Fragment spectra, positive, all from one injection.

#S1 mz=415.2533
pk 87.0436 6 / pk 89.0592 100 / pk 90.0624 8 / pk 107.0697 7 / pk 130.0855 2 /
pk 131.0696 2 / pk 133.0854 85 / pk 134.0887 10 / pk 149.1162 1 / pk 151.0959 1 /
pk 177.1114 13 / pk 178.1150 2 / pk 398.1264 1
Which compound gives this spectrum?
Tentative: Nonaethylene glycol (C18H38O10, [M+H]+), OCCOCCOCCOCCOCCOCCOCCOCCOCCO, or a close isomer. Observed at 3.1 min.
Fragment ions: 87.0436 = C4H7O2+; 89.0592 = C4H9O2+; 107.0697 = C4H11O3+; 131.0696 = C6H11O3+; 133.0854 = C6H13O3+; 177.1114 = C8H17O4+

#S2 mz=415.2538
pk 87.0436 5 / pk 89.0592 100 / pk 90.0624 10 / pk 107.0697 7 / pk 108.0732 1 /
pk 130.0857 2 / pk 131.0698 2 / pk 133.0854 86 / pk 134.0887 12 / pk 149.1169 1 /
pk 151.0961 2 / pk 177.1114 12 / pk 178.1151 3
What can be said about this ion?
[M+H]+ of C18H38O10. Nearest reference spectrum Nonaethylene glycol, OCCOCCOCCOCCOCCOCCOCCOCCOCCO; the fit is partial, so an isomer is as likely. Observed at 3.4 min.
Fragment ions: 87.0436 = C4H7O2+; 89.0592 = C4H9O2+; 107.0697 = C4H11O3+; 131.0698 = C6H11O3+; 133.0854 = C6H13O3+; 177.1114 = C8H17O4+

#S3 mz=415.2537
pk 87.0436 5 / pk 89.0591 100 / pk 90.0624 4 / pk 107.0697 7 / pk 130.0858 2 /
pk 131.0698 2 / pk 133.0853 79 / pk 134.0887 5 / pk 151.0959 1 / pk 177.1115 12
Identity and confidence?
Level 3: C18H38O10 | [M+H]+ | Nonaethylene glycol or isomer | OCCOCCOCCOCCOCCOCCOCCOCCOCCO. Observed at 3.5 min.
Fragment ions: 87.0436 = C4H7O2+; 89.0591 = C4H9O2+; 107.0697 = C4H11O3+; 131.0698 = C6H11O3+; 133.0853 = C6H13O3+; 177.1115 = C8H17O4+

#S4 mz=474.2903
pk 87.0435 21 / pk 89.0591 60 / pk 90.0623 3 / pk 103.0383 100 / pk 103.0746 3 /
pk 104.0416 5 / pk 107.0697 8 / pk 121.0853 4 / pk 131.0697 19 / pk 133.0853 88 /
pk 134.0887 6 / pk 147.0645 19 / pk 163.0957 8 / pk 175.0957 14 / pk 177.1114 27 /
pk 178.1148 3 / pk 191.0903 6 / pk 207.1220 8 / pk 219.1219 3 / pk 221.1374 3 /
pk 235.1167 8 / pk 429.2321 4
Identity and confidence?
C20H44NO11+; most likely C20H40O11 as [M+NH4]+. No structure assigned. Confidence 0.98. Observed at 3.5 min.
Possible structures for C20H40O11 [M+NH4]+ (probability): CCOC(=O)COCCOCCOCCOCCOCCOCCOCCOCCO (in silico), p=0.19; none of these, p=0.81
Fragment ions: 87.0435 = C4H7O2+; 89.0591 = C4H9O2+; 103.0383 = C4H7O3+; 107.0697 = C4H11O3+; 131.0697 = C6H11O3+; 133.0853 = C6H13O3+; 147.0645 = C6H11O4+; 163.0957 = C7H15O4+; 175.0957 = C8H15O4+; 177.1114 = C8H17O4+; 191.0903 = C8H15O5+; 207.1220 = C9H19O5+; 235.1167 = C10H19O6+; 429.2321 = C18H37O11+

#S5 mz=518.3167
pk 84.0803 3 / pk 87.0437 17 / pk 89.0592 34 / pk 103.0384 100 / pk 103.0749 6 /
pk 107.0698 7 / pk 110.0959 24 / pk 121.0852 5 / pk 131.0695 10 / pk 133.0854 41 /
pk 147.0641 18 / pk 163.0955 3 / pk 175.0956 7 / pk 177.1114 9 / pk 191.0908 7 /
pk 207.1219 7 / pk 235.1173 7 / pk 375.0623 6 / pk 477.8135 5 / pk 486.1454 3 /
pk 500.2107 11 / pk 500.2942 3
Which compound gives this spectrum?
The ion is C22H48NO12+. Confidence 0.94. Observed at 3.8 min.
Fragment ions: 87.0437 = C4H7O2+; 89.0592 = C4H9O2+; 103.0384 = C4H7O3+; 103.0749 = C5H11O2+; 107.0698 = C4H11O3+; 121.0852 = C5H13O3+; 131.0695 = C6H11O3+; 133.0854 = C6H13O3+; 147.0641 = C6H11O4+; 175.0956 = C8H15O4+; 177.1114 = C8H17O4+; 191.0908 = C8H15O5+; 207.1219 = C9H19O5+; 235.1173 = C10H19O6+

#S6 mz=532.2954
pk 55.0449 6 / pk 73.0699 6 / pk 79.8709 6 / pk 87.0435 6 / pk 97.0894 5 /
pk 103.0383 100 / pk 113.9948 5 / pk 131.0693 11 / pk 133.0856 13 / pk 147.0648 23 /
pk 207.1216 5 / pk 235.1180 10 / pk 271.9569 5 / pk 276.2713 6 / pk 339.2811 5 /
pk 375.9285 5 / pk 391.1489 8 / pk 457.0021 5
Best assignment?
C22H46NO13+; most likely C22H42O13 as [M+NH4]+. No structure assigned. Confidence 0.92. Observed at 3.8 min.
Possible structures for C22H42O13 [M+NH4]+ (probability): COC(=O)CCOCCOCCOCCOCCOCCOCCOCCOCCOCC(=O)O, p=0.20; O=CCOCCOCCOCCOCCOCCOCCOCCOCCOCCOCC(=O)O, p=0.18; COC(=O)COCCOCCOCCOCCOCCOCCOCCOCCOCC(=O)OC, p=0.06; CC(=O)OCCOCCOCCOCCOCCOCCOCCOCCOCCOCC(=O)O, p=0.06; none of these, p=0.50
Fragment ions: 87.0435 = C4H7O2+; 103.0383 = C4H7O3+; 131.0693 = C6H11O3+; 133.0856 = C6H13O3+; 147.0648 = C6H11O4+; 207.1216 = C9H19O5+

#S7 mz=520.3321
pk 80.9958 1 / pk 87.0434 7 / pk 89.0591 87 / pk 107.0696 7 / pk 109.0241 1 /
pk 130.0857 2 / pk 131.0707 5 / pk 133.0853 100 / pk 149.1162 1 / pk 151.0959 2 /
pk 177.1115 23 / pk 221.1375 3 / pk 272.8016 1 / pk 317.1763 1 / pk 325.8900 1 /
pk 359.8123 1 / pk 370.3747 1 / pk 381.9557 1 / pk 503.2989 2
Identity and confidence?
undecaethylene glycol, C22H46O12, [M+NH4]+, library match (level 2). SMILES O(CCOCCO)CCOCCOCCOCCOCCOCCOCCOCCOCCO A positional isomer or stereoisomer could give the same spectrum. Observed at 3.8 min.
Fragment ions: 87.0434 = C4H7O2+; 89.0591 = C4H9O2+ (piece *CCOCCO); 131.0707 = C6H11O3+; 133.0853 = C6H13O3+ (piece *CCOCCOCCO); 177.1115 = C8H17O4+ (piece *CCOCCOCCOCCO); 221.1375 = C10H21O5+ (piece *CCOCCOCCOCCOCCO)

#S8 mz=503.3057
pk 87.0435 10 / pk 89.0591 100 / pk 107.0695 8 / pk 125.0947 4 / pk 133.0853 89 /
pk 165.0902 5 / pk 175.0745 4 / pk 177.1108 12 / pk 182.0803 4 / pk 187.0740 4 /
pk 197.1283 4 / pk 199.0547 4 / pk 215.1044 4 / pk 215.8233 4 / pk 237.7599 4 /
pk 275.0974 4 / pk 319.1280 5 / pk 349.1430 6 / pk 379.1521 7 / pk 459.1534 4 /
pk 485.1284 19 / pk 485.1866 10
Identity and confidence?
undecaethylene glycol, OCCOCCOCCOCCOCCOCCOCCOCCOCCOCCOCCO or a close isomer (C22H46O12, [M+H]+). Class: Organooxygen compounds. Confidence 0.94. Observed at 3.9 min.
Possible structures for C22H46O12 [M+H]+ (probability): undecaethylene glycol, OCCOCCOCCOCCOCCOCCOCCOCCOCCOCCOCCO, p=0.47; none of these, p=0.53
Fragment ions: 87.0435 = C4H7O2+; 89.0591 = C4H9O2+; 107.0695 = C4H11O3+; 133.0853 = C6H13O3+; 165.0902 = C10H13O2+; 177.1108 = C8H17O4+; 187.0740 = C12H11O2+

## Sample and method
Source given for the study: environmental samples
Instrument: LTQ Orbitrap Elite
Material: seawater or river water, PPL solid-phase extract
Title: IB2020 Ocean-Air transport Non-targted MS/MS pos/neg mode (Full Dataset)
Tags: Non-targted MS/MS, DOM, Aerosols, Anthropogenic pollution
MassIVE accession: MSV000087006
